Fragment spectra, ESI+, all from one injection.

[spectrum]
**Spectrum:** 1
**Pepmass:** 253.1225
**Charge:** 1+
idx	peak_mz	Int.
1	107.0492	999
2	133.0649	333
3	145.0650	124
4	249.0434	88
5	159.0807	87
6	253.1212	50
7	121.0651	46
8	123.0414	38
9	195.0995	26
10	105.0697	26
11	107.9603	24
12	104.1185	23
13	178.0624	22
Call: The ion is C17H17O2+. (p = 1.00). Retention time: 4.2 min.
Peak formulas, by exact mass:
  253.1212 = C17H17O2+ precursor
  159.0807 = C11H11O+
  145.0650 = C10H9O+
  133.0649 = C9H9O+
  121.0651 = C8H9O+
  107.0492 = C7H7O+

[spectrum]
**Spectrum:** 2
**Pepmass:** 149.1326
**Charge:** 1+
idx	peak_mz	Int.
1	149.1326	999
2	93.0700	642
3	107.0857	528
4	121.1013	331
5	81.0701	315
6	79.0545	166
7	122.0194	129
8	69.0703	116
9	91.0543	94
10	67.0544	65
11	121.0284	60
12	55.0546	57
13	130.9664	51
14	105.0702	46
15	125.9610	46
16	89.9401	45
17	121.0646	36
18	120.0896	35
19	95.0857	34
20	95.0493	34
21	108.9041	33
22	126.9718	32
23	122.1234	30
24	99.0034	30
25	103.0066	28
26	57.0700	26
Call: The ion is C11H17+. (p = 1.00). Retention time: 4.3 min.
Peak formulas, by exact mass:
  149.1326 = C11H17+ precursor
  121.1013 = C9H13+
  107.0857 = C8H11+
  105.0702 = C8H9+
  95.0857 = C7H11+
  93.0700 = C7H9+
  91.0543 = C7H7+
  81.0701 = C6H9+
  79.0545 = C6H7+
  69.0703 = C5H9+
  67.0544 = C5H7+
  55.0546 = C4H7+

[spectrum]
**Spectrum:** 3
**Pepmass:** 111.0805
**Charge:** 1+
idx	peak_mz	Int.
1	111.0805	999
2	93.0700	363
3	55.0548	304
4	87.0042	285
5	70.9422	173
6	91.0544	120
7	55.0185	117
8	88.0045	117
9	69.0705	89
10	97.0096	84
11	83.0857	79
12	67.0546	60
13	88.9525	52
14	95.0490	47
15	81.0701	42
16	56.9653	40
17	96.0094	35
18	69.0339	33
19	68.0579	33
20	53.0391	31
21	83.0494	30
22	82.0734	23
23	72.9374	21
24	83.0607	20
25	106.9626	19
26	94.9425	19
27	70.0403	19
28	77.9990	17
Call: The ion is C7H11O+. (p = 0.98). Retention time: 4.4 min.
Peak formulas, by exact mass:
  111.0805 = C7H11O+ precursor
  95.0490 = C6H7O+
  93.0700 = C7H9+
  83.0857 = C6H11+
  83.0494 = C5H7O+
  81.0701 = C6H9+
  69.0705 = C5H9+
  69.0339 = C4H5O+
  67.0546 = C5H7+
  55.0548 = C4H7+
  55.0185 = C3H3O+
  53.0391 = C4H5+

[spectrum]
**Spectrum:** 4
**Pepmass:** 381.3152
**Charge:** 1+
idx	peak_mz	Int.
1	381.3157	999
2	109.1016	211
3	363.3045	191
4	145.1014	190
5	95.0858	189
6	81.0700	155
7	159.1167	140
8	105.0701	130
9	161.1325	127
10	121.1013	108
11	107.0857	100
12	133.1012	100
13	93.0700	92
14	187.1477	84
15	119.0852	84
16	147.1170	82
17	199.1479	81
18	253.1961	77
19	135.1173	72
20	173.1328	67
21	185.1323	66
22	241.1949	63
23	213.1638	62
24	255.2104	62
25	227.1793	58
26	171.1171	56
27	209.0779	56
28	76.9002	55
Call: The ion is C27H41O+. Likely class: Steroids and steroid derivatives. (p = 1.00). Retention time: 4.4 min.
Peak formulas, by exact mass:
  381.3157 = C27H41O+ precursor
  363.3045 = C27H39+
  255.2104 = C19H27+
  253.1961 = C19H25+
  241.1949 = C18H25+
  227.1793 = C17H23+
  213.1638 = C16H21+
  199.1479 = C15H19+
  187.1477 = C14H19+
  185.1323 = C14H17+
  173.1328 = C13H17+
  171.1171 = C13H15+
  161.1325 = C12H17+
  159.1167 = C12H15+
  147.1170 = C11H15+
  145.1014 = C11H13+
  135.1173 = C10H15+
  133.1012 = C10H13+
  121.1013 = C9H13+
  119.0852 = C9H11+
  109.1016 = C8H13+
  107.0857 = C8H11+
  105.0701 = C8H9+
  95.0858 = C7H11+
  93.0700 = C7H9+
  81.0700 = C6H9+

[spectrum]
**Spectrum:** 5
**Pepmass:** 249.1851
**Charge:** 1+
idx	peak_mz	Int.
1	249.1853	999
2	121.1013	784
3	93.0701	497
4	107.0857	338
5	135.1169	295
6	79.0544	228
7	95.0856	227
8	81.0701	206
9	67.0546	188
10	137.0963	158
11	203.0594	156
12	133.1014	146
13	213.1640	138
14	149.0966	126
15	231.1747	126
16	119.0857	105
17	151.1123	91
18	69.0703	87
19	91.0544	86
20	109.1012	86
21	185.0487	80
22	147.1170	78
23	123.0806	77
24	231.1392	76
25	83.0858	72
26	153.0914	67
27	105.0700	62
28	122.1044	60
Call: The ion is C16H25O2+. (p = 1.00). Retention time: 4.4 min.
Peak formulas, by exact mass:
  249.1853 = C16H25O2+ precursor
  231.1747 = C16H23O+
  213.1640 = C16H21+
  153.0914 = C9H13O2+
  151.1123 = C10H15O+
  149.0966 = C10H13O+
  147.1170 = C11H15+
  137.0963 = C9H13O+
  135.1169 = C10H15+
  133.1014 = C10H13+
  123.0806 = C8H11O+
  121.1013 = C9H13+
  119.0857 = C9H11+
  109.1012 = C8H13+
  107.0857 = C8H11+
  105.0700 = C8H9+
  95.0856 = C7H11+
  93.0701 = C7H9+
  91.0544 = C7H7+
  83.0858 = C6H11+
  81.0701 = C6H9+
  79.0544 = C6H7+
  69.0703 = C5H9+
  67.0546 = C5H7+

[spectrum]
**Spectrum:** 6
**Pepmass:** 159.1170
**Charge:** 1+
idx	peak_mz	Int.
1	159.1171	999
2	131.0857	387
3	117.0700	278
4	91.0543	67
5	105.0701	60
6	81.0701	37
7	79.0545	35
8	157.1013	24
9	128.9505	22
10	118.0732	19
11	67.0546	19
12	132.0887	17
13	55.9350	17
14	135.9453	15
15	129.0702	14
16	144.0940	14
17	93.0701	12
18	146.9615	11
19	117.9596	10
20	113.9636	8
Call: The ion is C12H15+. (p = 1.00). Retention time: 4.5 min.
Peak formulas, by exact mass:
  159.1171 = C12H15+ precursor
  131.0857 = C10H11+
  117.0700 = C9H9+
  105.0701 = C8H9+
  91.0543 = C7H7+
  81.0701 = C6H9+
  79.0545 = C6H7+
  67.0546 = C5H7+

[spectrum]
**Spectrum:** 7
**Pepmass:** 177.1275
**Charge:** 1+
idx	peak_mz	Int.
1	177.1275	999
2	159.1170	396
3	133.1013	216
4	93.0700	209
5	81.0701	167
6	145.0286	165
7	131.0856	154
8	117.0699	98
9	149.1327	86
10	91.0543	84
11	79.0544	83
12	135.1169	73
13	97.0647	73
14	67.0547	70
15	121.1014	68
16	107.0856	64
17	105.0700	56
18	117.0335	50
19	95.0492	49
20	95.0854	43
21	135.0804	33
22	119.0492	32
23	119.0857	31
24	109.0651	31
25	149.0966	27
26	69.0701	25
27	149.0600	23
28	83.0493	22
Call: The ion is C12H17O+. (p = 1.00). Retention time: 4.5 min.
Peak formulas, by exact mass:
  177.1275 = C12H17O+ precursor
  159.1170 = C12H15+
  149.1327 = C11H17+
  149.0966 = C10H13O+
  135.1169 = C10H15+
  135.0804 = C9H11O+
  133.1013 = C10H13+
  131.0856 = C10H11+
  121.1014 = C9H13+
  119.0857 = C9H11+
  119.0492 = C8H7O+
  117.0699 = C9H9+
  109.0651 = C7H9O+
  107.0856 = C8H11+
  105.0700 = C8H9+
  97.0647 = C6H9O+
  95.0854 = C7H11+
  95.0492 = C6H7O+
  93.0700 = C7H9+
  91.0543 = C7H7+
  83.0493 = C5H7O+
  81.0701 = C6H9+
  79.0544 = C6H7+
  69.0701 = C5H9+
  67.0547 = C5H7+

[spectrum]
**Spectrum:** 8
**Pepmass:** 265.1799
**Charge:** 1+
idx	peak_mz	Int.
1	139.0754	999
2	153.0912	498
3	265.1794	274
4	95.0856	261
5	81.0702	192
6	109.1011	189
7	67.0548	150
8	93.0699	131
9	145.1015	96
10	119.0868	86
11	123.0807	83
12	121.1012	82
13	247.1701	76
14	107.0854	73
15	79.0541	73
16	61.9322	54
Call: The ion is C16H25O3+. (p = 1.00). Retention time: 4.6 min.
Peak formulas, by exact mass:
  265.1794 = C16H25O3+ precursor
  247.1701 = C16H23O2+
  153.0912 = C9H13O2+
  145.1015 = C11H13+
  139.0754 = C8H11O2+
  123.0807 = C8H11O+
  121.1012 = C9H13+
  109.1011 = C8H13+
  107.0854 = C8H11+
  95.0856 = C7H11+
  93.0699 = C7H9+
  81.0702 = C6H9+
  79.0541 = C6H7+
  67.0548 = C5H7+

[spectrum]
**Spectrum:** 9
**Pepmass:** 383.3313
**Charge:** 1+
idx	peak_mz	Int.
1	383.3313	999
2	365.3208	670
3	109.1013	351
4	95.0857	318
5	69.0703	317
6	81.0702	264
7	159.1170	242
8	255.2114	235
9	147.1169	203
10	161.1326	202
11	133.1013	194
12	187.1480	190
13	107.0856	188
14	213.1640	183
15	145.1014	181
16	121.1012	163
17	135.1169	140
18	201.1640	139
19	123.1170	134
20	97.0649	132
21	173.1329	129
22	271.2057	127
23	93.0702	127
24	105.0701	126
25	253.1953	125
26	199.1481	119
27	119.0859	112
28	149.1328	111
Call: The ion is C27H43O+. Likely class: Steroids and steroid derivatives. (p = 1.00). Retention time: 4.6 min.
Peak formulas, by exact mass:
  383.3313 = C27H43O+ precursor
  365.3208 = C27H41+
  271.2057 = C19H27O+
  255.2114 = C19H27+
  253.1953 = C19H25+
  213.1640 = C16H21+
  201.1640 = C15H21+
  199.1481 = C15H19+
  187.1480 = C14H19+
  173.1329 = C13H17+
  161.1326 = C12H17+
  159.1170 = C12H15+
  149.1328 = C11H17+
  147.1169 = C11H15+
  145.1014 = C11H13+
  135.1169 = C10H15+
  133.1013 = C10H13+
  123.1170 = C9H15+
  121.1012 = C9H13+
  119.0859 = C9H11+
  109.1013 = C8H13+
  107.0856 = C8H11+
  105.0701 = C8H9+
  97.0649 = C6H9O+
  95.0857 = C7H11+
  93.0702 = C7H9+
  81.0702 = C6H9+
  69.0703 = C5H9+
Structure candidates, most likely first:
  CC(C)=CCCC(C)C1CCC2C3C(O)CC4CC(O)CCC4(C)C3CC(O)C12C as [M+H-2H2O]+, p=6%
  7-dehydrodesmosterol, CC(C)=CCCC(C)C1CCC2C3=CC=C4CC(O)CCC4(C)C3CCC21C as [M+H]+, p=4%
  other, p=90%

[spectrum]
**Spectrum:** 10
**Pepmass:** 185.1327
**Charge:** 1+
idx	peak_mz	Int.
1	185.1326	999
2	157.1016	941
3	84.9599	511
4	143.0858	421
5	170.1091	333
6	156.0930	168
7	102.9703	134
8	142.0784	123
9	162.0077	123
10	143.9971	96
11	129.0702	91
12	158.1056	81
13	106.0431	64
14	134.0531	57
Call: The ion is C14H17+. (p = 1.00). Retention time: 4.7 min.
Peak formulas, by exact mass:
  185.1326 = C14H17+ precursor
  170.1091 = C13H14+•
  157.1016 = C12H13+
  156.0930 = C12H12+•
  143.0858 = C11H11+
  142.0784 = C11H10+•
  129.0702 = C10H9+

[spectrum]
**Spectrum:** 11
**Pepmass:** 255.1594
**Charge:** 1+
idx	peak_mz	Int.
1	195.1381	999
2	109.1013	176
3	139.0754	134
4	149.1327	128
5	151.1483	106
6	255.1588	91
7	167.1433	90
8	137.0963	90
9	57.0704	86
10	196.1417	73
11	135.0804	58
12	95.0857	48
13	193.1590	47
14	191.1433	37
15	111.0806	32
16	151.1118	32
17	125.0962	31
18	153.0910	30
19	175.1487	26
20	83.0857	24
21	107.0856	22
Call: Ion C14H23O4+, likely [M+H]+ of C14H22O4; structure open. (p = 0.91). Retention time: 4.7 min.
Peak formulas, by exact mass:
  255.1588 = C14H23O4+ precursor
  195.1381 = C12H19O2+
  193.1590 = C13H21O+
  167.1433 = C11H19O+
  151.1483 = C11H19+
  149.1327 = C11H17+
  139.0754 = C8H11O2+
  137.0963 = C9H13O+
  135.0804 = C9H11O+
  109.1013 = C8H13+
  95.0857 = C7H11+
  57.0704 = C4H9+

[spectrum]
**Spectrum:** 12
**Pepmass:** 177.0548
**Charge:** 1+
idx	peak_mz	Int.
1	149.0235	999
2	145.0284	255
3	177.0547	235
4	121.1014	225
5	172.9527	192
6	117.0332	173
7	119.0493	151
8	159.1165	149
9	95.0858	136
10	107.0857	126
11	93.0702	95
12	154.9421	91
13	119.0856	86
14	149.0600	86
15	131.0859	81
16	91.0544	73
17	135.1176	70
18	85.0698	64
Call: The ion is C10H9O3+. (p = 0.96). Retention time: 4.9 min.
Peak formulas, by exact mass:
  177.0547 = C10H9O3+ precursor
  149.0600 = C9H9O2+
  149.0235 = C8H5O3+
  145.0284 = C9H5O2+
  119.0493 = C8H7O+
  117.0332 = C8H5O+
  93.0702 = C7H9+
  91.0544 = C7H7+
Structure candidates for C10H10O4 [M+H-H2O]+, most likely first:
  Monoethyl phthalate, CCOC(=O)c1ccccc1C(=O)O, p=18%
  other, p=82%

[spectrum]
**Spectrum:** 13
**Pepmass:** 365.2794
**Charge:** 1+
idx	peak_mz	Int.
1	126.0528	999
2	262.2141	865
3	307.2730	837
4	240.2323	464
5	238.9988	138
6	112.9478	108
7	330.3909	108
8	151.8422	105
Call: Not annotated. Retention time: 4.9 min.

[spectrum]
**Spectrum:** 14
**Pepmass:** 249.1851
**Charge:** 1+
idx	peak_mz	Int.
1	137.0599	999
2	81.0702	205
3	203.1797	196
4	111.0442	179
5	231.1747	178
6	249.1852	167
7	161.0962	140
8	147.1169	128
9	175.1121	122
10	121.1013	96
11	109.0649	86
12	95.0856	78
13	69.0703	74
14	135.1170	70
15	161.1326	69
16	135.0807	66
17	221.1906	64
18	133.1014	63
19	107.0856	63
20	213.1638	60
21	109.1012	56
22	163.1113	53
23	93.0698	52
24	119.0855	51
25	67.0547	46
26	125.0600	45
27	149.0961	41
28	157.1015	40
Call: The ion is C16H25O2+. (p = 0.99). Retention time: 5.0 min.
Peak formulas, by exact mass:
  249.1852 = C16H25O2+ precursor
  231.1747 = C16H23O+
  221.1906 = C15H25O+
  213.1638 = C16H21+
  203.1797 = C15H23+
  175.1121 = C12H15O+
  163.1113 = C11H15O+
  161.1326 = C12H17+
  161.0962 = C11H13O+
  149.0961 = C10H13O+
  147.1169 = C11H15+
  137.0599 = C8H9O2+
  135.1170 = C10H15+
  135.0807 = C9H11O+
  133.1014 = C10H13+
  125.0600 = C7H9O2+
  121.1013 = C9H13+
  119.0855 = C9H11+
  111.0442 = C6H7O2+
  109.1012 = C8H13+
  109.0649 = C7H9O+
  107.0856 = C8H11+
  95.0856 = C7H11+
  93.0698 = C7H9+
  81.0702 = C6H9+
  69.0703 = C5H9+
  67.0547 = C5H7+

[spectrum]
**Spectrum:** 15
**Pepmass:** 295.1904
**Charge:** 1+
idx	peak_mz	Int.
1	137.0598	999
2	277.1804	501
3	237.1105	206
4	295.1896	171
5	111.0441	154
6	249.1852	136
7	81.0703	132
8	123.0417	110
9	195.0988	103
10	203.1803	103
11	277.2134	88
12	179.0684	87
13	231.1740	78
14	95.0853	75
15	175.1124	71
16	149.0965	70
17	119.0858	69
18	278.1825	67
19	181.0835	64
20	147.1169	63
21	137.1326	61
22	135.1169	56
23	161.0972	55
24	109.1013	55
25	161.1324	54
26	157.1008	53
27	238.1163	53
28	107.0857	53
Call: The ion is C17H27O4+. (p = 1.00). Retention time: 5.0 min.
Peak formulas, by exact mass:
  295.1896 = C17H27O4+ precursor
  277.1804 = C17H25O3+
  249.1852 = C16H25O2+
  231.1740 = C16H23O+
  203.1803 = C15H23+
  175.1124 = C12H15O+
  161.1324 = C12H17+
  161.0972 = C11H13O+
  157.1008 = C12H13+
  149.0965 = C10H13O+
  147.1169 = C11H15+
  137.1326 = C10H17+
  137.0598 = C8H9O2+
  135.1169 = C10H15+
  119.0858 = C9H11+
  111.0441 = C6H7O2+
  109.1013 = C8H13+
  107.0857 = C8H11+
  95.0853 = C7H11+
  81.0703 = C6H9+

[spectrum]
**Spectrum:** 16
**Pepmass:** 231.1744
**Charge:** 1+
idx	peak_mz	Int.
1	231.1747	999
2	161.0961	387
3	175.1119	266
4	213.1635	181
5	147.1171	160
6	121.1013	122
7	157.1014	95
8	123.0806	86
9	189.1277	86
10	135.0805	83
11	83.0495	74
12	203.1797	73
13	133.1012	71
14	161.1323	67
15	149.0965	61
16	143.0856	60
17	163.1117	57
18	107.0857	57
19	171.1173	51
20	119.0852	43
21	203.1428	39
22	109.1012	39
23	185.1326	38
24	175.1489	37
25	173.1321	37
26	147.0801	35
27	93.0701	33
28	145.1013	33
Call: The ion is C16H23O+. (p = 1.00) Possibly an in-source product of scan 14. Retention time: 5.0 min.
Peak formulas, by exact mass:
  231.1747 = C16H23O+ precursor
  213.1635 = C16H21+
  203.1797 = C15H23+
  203.1428 = C14H19O+
  189.1277 = C13H17O+
  185.1326 = C14H17+
  175.1489 = C13H19+
  175.1119 = C12H15O+
  173.1321 = C13H17+
  171.1173 = C13H15+
  163.1117 = C11H15O+
  161.1323 = C12H17+
  161.0961 = C11H13O+
  157.1014 = C12H13+
  149.0965 = C10H13O+
  147.1171 = C11H15+
  147.0801 = C10H11O+
  145.1013 = C11H13+
  143.0856 = C11H11+
  135.0805 = C9H11O+
  133.1012 = C10H13+
  123.0806 = C8H11O+
  121.1013 = C9H13+
  119.0852 = C9H11+
  109.1012 = C8H13+
  107.0857 = C8H11+
  93.0701 = C7H9+
  83.0495 = C5H7O+

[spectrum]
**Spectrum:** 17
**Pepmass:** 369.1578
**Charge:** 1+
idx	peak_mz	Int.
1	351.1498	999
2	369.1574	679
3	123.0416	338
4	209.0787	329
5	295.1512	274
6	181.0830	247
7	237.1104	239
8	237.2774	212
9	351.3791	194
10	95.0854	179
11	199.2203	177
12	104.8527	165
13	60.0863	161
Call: No confident match or formula. Retention time: 5.0 min.

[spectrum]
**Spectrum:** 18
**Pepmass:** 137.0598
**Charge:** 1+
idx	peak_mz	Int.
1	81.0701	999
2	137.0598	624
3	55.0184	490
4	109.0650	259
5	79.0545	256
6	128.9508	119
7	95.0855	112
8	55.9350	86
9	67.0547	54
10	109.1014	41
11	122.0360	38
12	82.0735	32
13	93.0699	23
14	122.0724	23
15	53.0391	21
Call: The ion is C8H9O2+. (p = 1.00) Possibly an in-source product of scan 14. Retention time: 5.0 min.
Peak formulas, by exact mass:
  137.0598 = C8H9O2+ precursor
  109.0650 = C7H9O+
  81.0701 = C6H9+
  79.0545 = C6H7+
  67.0547 = C5H7+
  55.0184 = C3H3O+

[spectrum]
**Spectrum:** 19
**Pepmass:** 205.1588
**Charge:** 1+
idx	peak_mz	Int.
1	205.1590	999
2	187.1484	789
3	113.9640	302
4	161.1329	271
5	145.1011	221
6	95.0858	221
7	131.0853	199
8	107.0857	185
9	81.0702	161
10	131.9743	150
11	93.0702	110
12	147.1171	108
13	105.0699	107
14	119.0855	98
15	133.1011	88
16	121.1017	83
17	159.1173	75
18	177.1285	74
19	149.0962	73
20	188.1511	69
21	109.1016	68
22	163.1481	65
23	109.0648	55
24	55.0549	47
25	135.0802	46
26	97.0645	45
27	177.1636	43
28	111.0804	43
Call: The ion is C14H21O+. (p = 1.00). Retention time: 5.1 min.
Peak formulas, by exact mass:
  205.1590 = C14H21O+ precursor
  187.1484 = C14H19+
  177.1636 = C13H21+
  177.1285 = C12H17O+
  163.1481 = C12H19+
  161.1329 = C12H17+
  159.1173 = C12H15+
  149.0962 = C10H13O+
  147.1171 = C11H15+
  145.1011 = C11H13+
  135.0802 = C9H11O+
  133.1011 = C10H13+
  131.0853 = C10H11+
  121.1017 = C9H13+
  119.0855 = C9H11+
  111.0804 = C7H11O+
  109.1016 = C8H13+
  109.0648 = C7H9O+
  107.0857 = C8H11+
  105.0699 = C8H9+
  97.0645 = C6H9O+
  95.0858 = C7H11+
  93.0702 = C7H9+
  81.0702 = C6H9+
  55.0549 = C4H7+

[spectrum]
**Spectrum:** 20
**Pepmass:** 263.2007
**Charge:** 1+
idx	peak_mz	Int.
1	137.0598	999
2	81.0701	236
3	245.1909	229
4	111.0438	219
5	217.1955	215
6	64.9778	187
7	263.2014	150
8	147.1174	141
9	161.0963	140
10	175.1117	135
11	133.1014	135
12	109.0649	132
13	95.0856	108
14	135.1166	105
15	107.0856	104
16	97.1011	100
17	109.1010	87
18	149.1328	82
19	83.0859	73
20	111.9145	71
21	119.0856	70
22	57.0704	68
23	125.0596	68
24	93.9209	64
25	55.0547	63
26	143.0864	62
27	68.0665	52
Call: The ion is C17H27O2+. (p = 1.00). Retention time: 5.2 min.
Peak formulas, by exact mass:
  263.2014 = C17H27O2+ precursor
  245.1909 = C17H25O+
  217.1955 = C16H25+
  175.1117 = C12H15O+
  161.0963 = C11H13O+
  149.1328 = C11H17+
  147.1174 = C11H15+
  143.0864 = C11H11+
  137.0598 = C8H9O2+
  135.1166 = C10H15+
  133.1014 = C10H13+
  125.0596 = C7H9O2+
  119.0856 = C9H11+
  111.0438 = C6H7O2+
  109.1010 = C8H13+
  109.0649 = C7H9O+
  107.0856 = C8H11+
  97.1011 = C7H13+
  95.0856 = C7H11+
  83.0859 = C6H11+
  81.0701 = C6H9+
  57.0704 = C4H9+
  55.0547 = C4H7+

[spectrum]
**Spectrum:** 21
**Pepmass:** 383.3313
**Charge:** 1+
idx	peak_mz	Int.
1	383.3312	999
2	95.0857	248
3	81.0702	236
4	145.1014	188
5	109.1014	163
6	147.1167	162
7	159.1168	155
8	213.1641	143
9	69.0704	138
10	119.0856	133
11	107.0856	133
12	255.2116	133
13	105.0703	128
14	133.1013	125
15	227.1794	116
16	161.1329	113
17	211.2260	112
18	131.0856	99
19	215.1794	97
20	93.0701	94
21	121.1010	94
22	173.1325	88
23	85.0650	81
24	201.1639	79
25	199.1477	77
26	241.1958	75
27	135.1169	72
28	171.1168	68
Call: The ion is C27H43O+. Likely class: Steroids and steroid derivatives. (p = 1.00). Retention time: 5.2 min.
Peak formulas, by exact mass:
  383.3312 = C27H43O+ precursor
  255.2116 = C19H27+
  241.1958 = C18H25+
  227.1794 = C17H23+
  215.1794 = C16H23+
  213.1641 = C16H21+
  201.1639 = C15H21+
  199.1477 = C15H19+
  173.1325 = C13H17+
  171.1168 = C13H15+
  161.1329 = C12H17+
  159.1168 = C12H15+
  147.1167 = C11H15+
  145.1014 = C11H13+
  135.1169 = C10H15+
  133.1013 = C10H13+
  131.0856 = C10H11+
  121.1010 = C9H13+
  119.0856 = C9H11+
  109.1014 = C8H13+
  107.0856 = C8H11+
  105.0703 = C8H9+
  95.0857 = C7H11+
  93.0701 = C7H9+
  85.0650 = C5H9O+
  81.0702 = C6H9+
  69.0704 = C5H9+

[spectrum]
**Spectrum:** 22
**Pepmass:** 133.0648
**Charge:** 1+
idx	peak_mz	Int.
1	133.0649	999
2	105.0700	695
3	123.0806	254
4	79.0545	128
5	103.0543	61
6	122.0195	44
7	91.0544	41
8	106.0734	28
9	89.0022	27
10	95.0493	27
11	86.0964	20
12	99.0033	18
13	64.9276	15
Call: The ion is C9H9O+. Likely class: Benzene and substituted derivatives. (p = 1.00). Retention time: 5.2 min.
Peak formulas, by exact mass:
  133.0649 = C9H9O+ precursor
  105.0700 = C8H9+
  103.0543 = C8H7+
  91.0544 = C7H7+
  79.0545 = C6H7+

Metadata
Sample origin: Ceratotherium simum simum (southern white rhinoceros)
Mass spectrometer: Q Exactive
Study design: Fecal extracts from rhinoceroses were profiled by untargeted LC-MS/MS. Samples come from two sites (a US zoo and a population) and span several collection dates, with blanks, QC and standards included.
Sample metadata: extract: methanol-water (1:1); health: healthy; method: C18 reverse phase, positive ESI, Q Exactive; sex: female; material: feces
Dataset: SD Zoo - Rhino fecal samples 2019
Keywords: Rhino, fecal
Accession: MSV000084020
